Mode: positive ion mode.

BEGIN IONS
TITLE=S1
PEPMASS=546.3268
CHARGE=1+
117.0698 388 C9H9+
119.0855 332 C9H11+
131.0855 525 C10H11+
133.1011 398 C10H13+
145.1012 563 C11H13+
157.1012 373 C12H13+
159.1168 999 C12H15+
171.1167 407 C13H15+
173.1324 979 C13H17+
183.1168 416 C14H15+
197.1324 334 C15H17+
239.1793 859 C18H23+
257.1897 828 C18H25O+
349.2374 809 C21H33O4+ (loss of C6H15NO6)
END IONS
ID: Likely formula C27H44O10 ([M+NH4]+, ion C27H48NO10+). It comes off at 3.3 min.

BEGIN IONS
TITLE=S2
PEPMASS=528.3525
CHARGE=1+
58.0656 225 C3H8N+
59.0734 79
60.0812 65 C3H10N+
100.1120 210 C6H14N+
144.1019 176 C7H14NO2+
162.1125 67 C7H16NO3+
236.1493 336 C10H22NO5+
275.2002 125 C18H27O2+
374.2175 71 C18H32NO7+ (loss of C10H18O)
388.2331 249 C19H34NO7+ (loss of C9H16O)
492.3317 73 C28H46NO6+ (loss of 2 H2O)
510.3425 919 C28H48NO7+ (loss of H2O)
511.3461 129
528.3531 999 C28H50NO8+ precursor
END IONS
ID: Likely formula C28H49NO8 ([M+H]+, ion C28H50NO8+). It comes off at 3.3 min.

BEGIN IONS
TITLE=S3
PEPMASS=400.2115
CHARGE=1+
118.0499 44 C4H8NO3+
132.0656 36 C5H10NO3+
181.1011 65 C14H13+
183.1171 28 C14H15+
195.1169 45 C15H15+
207.1168 34 C16H15+ (loss of C7H15NO5)
227.1067 50 C15H15O2+ (loss of C8H15NO3)
235.1481 133 C18H19+ (loss of C5H11NO5)
237.1637 72 C18H21+ (loss of C5H9NO5)
260.1279 127 C15H18NO3+ (loss of C8H12O2)
261.1344 38 C15H19NO3+•
281.1531 88 C19H21O2+ (loss of C4H9NO3)
283.1688 63 C19H23O2+ (loss of C4H7NO3)
400.2122 999 C23H30NO5+ precursor
END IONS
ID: Ion formula probably C23H30NO5+. It comes off at 3.3 min.

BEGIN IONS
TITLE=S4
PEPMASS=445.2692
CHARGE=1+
109.1012 288 C8H13+
199.1483 107 C15H19+
242.1539 216 C16H20NO+
294.1484 130
311.2235 145 C18H31O4+ (loss of C7H6N2O)
340.1545 307
350.2119 145 C23H28NO2+ (loss of C2H9NO3)
354.2072 122 C22H28NO3+ (loss of C3H9NO2)
382.2381 125 C24H32NO3+ (loss of CH5NO2)
396.2169 999 C24H30NO4+ (loss of CH7NO)
397.2192 159
413.2434 173 C24H33N2O4+ (loss of CH4O)
428.2441 125 C25H34NO5+ (loss of NH3)
445.2733 131 C25H37N2O5+ precursor
END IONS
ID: Ion formula probably C25H37N2O5+. It comes off at 3.5 min.

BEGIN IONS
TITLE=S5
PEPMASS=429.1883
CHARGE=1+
109.1012 348 C8H13+
213.0887 243 C12H14NaO2+
228.1014 191
255.0989 302 C14H16NaO3+ (loss of C8H14O4)
256.1070 199 C14H17NaO3+•
281.2133 190
283.1302 286 C16H20NaO3+ (loss of C6H10O4)
287.1387 422
288.1215 201 C13H20O7+•
370.2012 365
373.2121 199
395.1843 201
397.1625 999 C21H26NaO6+ (loss of CH4O)
429.1865 315 C22H30NaO7+ precursor
END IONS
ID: Likely formula C22H30O7 ([M+Na]+, ion C22H30NaO7+). It comes off at 3.4 min.

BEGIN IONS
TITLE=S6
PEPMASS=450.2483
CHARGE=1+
90.0550 284 C3H8NO2+
117.0698 259 C9H9+
131.0856 260 C10H11+
143.0856 392 C11H11+
175.1116 249 C12H15O+
216.1022 769 C13H14NO2+
218.0814 303 C12H12NO3+
237.1637 298 C18H21+
244.0968 271 C14H14NO3+
265.1584 564
340.1909 628 C21H26NO3+ (loss of C3H10O4)
368.1858 642 C22H26NO4+ (loss of C2H10O3)
372.2168 291 C22H30NO4+ (loss of C2H6O3)
400.2120 999 C23H30NO5+ (loss of CH6O2)
END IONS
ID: Likely formula C24H35NO7 ([M+H]+, ion C24H36NO7+). It comes off at 3.5 min.

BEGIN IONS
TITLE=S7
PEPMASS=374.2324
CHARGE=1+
69.0702 88 C5H9+
109.1012 373 C8H13+
143.0856 86 C11H11+
197.1324 108 C15H17+ (loss of C7H15NO4)
199.1481 193 C15H19+ (loss of C7H13NO4)
253.1949 117 C19H25+ (loss of C3H7NO4)
254.1538 179 C17H20NO+ (loss of C5H12O3)
281.1896 93 C20H25O+ (loss of C2H7NO3)
300.1588 270 C18H22NO3+ (loss of C4H10O)
310.2158 408 C21H28NO+ (loss of CH2O2 + H2O)
328.2268 92 C21H30NO2+ (loss of CH2O2)
356.2223 999 C22H30NO3+ (loss of H2O)
357.2258 115
374.2337 161 C22H32NO4+ precursor
END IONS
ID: Ion formula C22H32NO4+; adduct and structure open. It comes off at 3.5 min.

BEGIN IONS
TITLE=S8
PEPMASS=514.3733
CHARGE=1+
58.0655 85 C3H8N+
100.1120 107 C6H14N+
144.1019 78 C7H14NO2+
162.1124 45 C7H16NO3+
236.1491 207 C10H22NO5+
496.3632 999 C28H50NO6+ (loss of H2O)
497.3663 149
514.3735 79 C28H52NO7+ precursor
END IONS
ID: Likely formula C28H51NO7 ([M+H]+, ion C28H52NO7+). It comes off at 3.5 min.

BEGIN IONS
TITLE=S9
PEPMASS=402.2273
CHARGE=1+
107.0855 47 C8H11+
171.1042 111 C12H13N+•
214.1226 43 C14H16NO+ (loss of C9H16O4)
218.0812 49 C12H12NO3+ (loss of C11H20O2)
219.0890 89
220.0965 43 C12H14NO3+ (loss of C11H18O2)
230.1174 42 C14H16NO2+ (loss of C9H16O3)
260.1278 999 C15H18NO3+ (loss of C8H14O2)
261.1330 116
262.1432 50 C15H20NO3+ (loss of C8H12O2)
402.2276 317 C23H32NO5+ precursor
END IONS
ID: Ion formula C23H32NO5+; adduct and structure open. It comes off at 3.3 min.

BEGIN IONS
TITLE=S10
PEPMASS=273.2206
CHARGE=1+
131.0855 132 C10H11+ (loss of C9H18O)
135.1168 153 C10H15+ (loss of C9H14O)
143.0856 171 C11H11+ (loss of C8H18O)
145.1012 246 C11H13+ (loss of C8H16O)
159.1167 129 C12H15+ (loss of C7H14O)
185.1324 228 C14H17+ (loss of C5H12O)
189.1637 177 C14H21+ (loss of C5H8O)
199.1480 350 C15H19+ (loss of C4H10O)
201.1636 206 C15H21+ (loss of C4H8O)
213.1273 194
217.1588 180 C15H21O+ (loss of C4H8)
254.2476 211
255.2105 715 C19H27+ (loss of H2O)
273.2207 999 C19H29O+ precursor
END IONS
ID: Ion formula C19H29O+; adduct and structure open. It comes off at 3.5 min.

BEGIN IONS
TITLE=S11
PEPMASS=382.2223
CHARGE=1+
123.0804 96 C8H11O+
125.0961 238 C8H13O+
131.0855 365 C10H11+
159.0805 395 C11H11O+
183.1169 74 C14H15+ (loss of C6H17NO6)
225.1275 84
249.1639 80 C19H21+ (loss of CH11NO6)
265.1584 225 C19H21O+ (loss of CH11NO5)
267.1742 134 C19H23O+ (loss of CH9NO5)
283.1686 139 C19H23O2+ (loss of CH9NO4)
311.1635 999 C20H23O3+ (loss of H9NO3)
312.1667 111
329.1745 762 C20H25O4+ (loss of 2 H2O + NH3)
330.1777 91
END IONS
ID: Likely formula C20H28O6 ([M+NH4]+, ion C20H32NO6+). It comes off at 3.3 min.

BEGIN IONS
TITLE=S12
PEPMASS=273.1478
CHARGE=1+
131.0856 190 C10H11+ (loss of C7H10O3)
143.0856 256 C11H11+ (loss of C6H10O3)
157.1013 159 C12H13+ (loss of C5H8O3)
171.1169 999 C13H15+ (loss of C4H6O3)
185.1325 206 C14H17+ (loss of C3H4O3)
199.0754 255 C13H11O2+ (loss of C4H10O)
199.1117 152 C14H15O+ (loss of C3H6O2)
199.1482 168 C15H19+ (loss of C2H2O3)
209.1325 393 C16H17+ (loss of CH2O2 + H2O)
227.1431 943 C16H19O+ (loss of CH2O2)
237.1274 149 C17H17O+ (loss of 2 H2O)
245.1535 287 C16H21O2+ (loss of CO)
255.1378 280 C17H19O2+ (loss of H2O)
273.1482 223 C17H21O3+ precursor
END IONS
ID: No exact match. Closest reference: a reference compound, C=C1C(=O)OC2C1CCC(C)C(CCC(=O)O)C2(C)O ([M+H-2H2O]+ 247.1329), shifted by +26.0157 (+C2H2). Ion formula C17H21O3+. The formula is firmer than the structure. It comes off at 3.3 min.

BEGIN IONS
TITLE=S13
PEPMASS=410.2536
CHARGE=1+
81.0700 529 C6H9+
95.0855 428 C7H11+
105.0699 440 C8H9+
131.0856 528 C10H11+
143.0856 526 C11H11+
145.1013 674 C11H13+
157.1013 525 C12H13+
175.1119 423 C12H15O+
185.1326 446 C14H17+
195.1169 798 C15H15+
251.1795 415 C19H23+ (loss of C3H13NO6)
269.1898 473 C19H25O+ (loss of C3H11NO5)
315.1949 999 C20H27O3+ (loss of C2H9NO3)
369.1677 733
END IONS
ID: Likely formula C22H32O6 ([M+NH4]+, ion C22H36NO6+). It comes off at 3.4 min.

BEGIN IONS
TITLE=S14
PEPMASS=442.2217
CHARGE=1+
114.0549 45 C5H8NO2+
174.0761 41 C7H12NO4+
181.1011 102 C14H13+
193.1010 42 C15H13+
195.1169 56 C15H15+
207.1168 46 C16H15+
227.1067 63 C15H15O2+
235.1480 185 C18H19+
237.1637 93 C18H21+
281.1530 92 C19H21O2+ (loss of C6H11NO4)
283.1687 78 C19H23O2+ (loss of C6H9NO4)
302.1379 137 C17H20NO4+ (loss of C8H12O2)
303.1445 41
442.2225 999 C25H32NO6+ precursor
END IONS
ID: Ion formula C25H32NO6+; adduct and structure open. It comes off at 3.3 min.

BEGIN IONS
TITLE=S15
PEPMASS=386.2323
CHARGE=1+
171.1042 155 C12H13N+•
198.1277 81 C14H16N+ (loss of C9H16O4)
202.0861 51 C12H12NO2+ (loss of C11H20O2)
203.0938 82
204.1018 48 C12H14NO2+ (loss of C11H18O2)
244.1331 999 C15H18NO2+ (loss of C8H14O2)
245.1378 130
246.1484 47 C15H20NO2+ (loss of C8H12O2)
386.2342 360 C23H32NO4+ precursor
END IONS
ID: Ion formula C23H32NO4+; adduct and structure open. It comes off at 3.4 min.

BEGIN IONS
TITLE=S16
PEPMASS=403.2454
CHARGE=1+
69.0701 27 C5H9+
81.0701 25 C6H9+
93.0700 18 C7H9+
95.0855 19 C7H11+
107.0854 17 C8H11+
109.1012 56 C8H13+
133.1010 18 C10H13+
145.1011 22 C11H13+
151.0754 36 C9H11O2+
159.1168 18 C12H15+
183.1171 18 C14H15+
343.2245 205 C20H32NaO3+ (loss of C2H4O2)
344.2266 21
403.2459 999 C22H36NaO5+ precursor
END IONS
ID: Likely formula C22H36O5 ([M+Na]+, ion C22H36NaO5+). It comes off at 3.5 min.

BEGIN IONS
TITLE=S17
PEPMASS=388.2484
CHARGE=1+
107.0856 67 C8H11+
109.1012 79 C8H13+
172.1119 98 C12H14N+
185.1326 76 C14H17+
187.1482 77 C14H19+
205.1097 54
241.1951 584 C18H25+ (loss of C5H9NO4)
246.1488 999 C15H20NO2+ (loss of C8H14O2)
247.1551 155
248.1642 78 C15H22NO2+ (loss of C8H12O2)
310.2158 57 C21H28NO+ (loss of C2H6O3)
356.2223 268 C22H30NO3+ (loss of CH4O)
370.2389 72 C23H32NO3+ (loss of H2O)
388.2492 536 C23H34NO4+ precursor
END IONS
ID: Ion formula probably C23H34NO4+. It comes off at 3.3 min.

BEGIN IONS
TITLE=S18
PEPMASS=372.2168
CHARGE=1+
107.0855 44 C8H11+
184.1121 82 C13H14N+ (loss of C9H16O4)
188.0706 103 C11H10NO2+ (loss of C11H20O2)
189.0782 85
190.0863 49 C11H12NO2+ (loss of C11H18O2)
230.1176 999 C14H16NO2+ (loss of C8H14O2)
231.1226 110
232.1326 50 C14H18NO2+ (loss of C8H12O2)
326.2114 51 C21H28NO2+ (loss of CH2O2)
372.2174 377 C22H30NO4+ precursor
END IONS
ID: Ion formula C22H30NO4+; adduct and structure open. It comes off at 3.2 min.

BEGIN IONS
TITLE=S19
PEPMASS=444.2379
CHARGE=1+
107.0855 46 C8H11+
171.1042 193 C12H13N+•
172.1120 77 C12H14N+
256.1330 65 C16H18NO2+ (loss of C9H16O4)
261.0991 52
284.1276 72 C17H18NO3+ (loss of C8H16O3)
302.1381 999 C17H20NO4+ (loss of C8H14O2)
303.1428 115
304.1533 50 C17H22NO4+ (loss of C8H12O2)
444.2380 323 C25H34NO6+ precursor
END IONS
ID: Ion formula C25H34NO6+; adduct and structure open. It comes off at 3.3 min.

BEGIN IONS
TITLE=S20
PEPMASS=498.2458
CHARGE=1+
109.1013 43 C8H13+
145.1011 49 C11H13+
189.0911 213 C12H13O2+
190.0951 50
231.0654 62 C13H11O4+
245.0807 47 C14H13O4+
378.2406 74
422.2304 999
423.2336 118
466.2202 242 C25H33NNaO6+ (loss of CH4O)
480.3314 68
498.2447 110 C26H37NNaO7+ precursor
END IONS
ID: Likely formula C26H37NO7 ([M+Na]+, ion C26H37NNaO7+). It comes off at 3.3 min.

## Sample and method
Source given for the study: environmental samples
Mass spectrometer: Q Exactive
Study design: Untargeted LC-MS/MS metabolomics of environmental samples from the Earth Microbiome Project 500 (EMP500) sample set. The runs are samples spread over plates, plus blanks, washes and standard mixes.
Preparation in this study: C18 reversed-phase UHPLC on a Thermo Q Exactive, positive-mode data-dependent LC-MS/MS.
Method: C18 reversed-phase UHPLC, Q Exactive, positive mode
Title: EMP 500 Metabolomics
MassIVE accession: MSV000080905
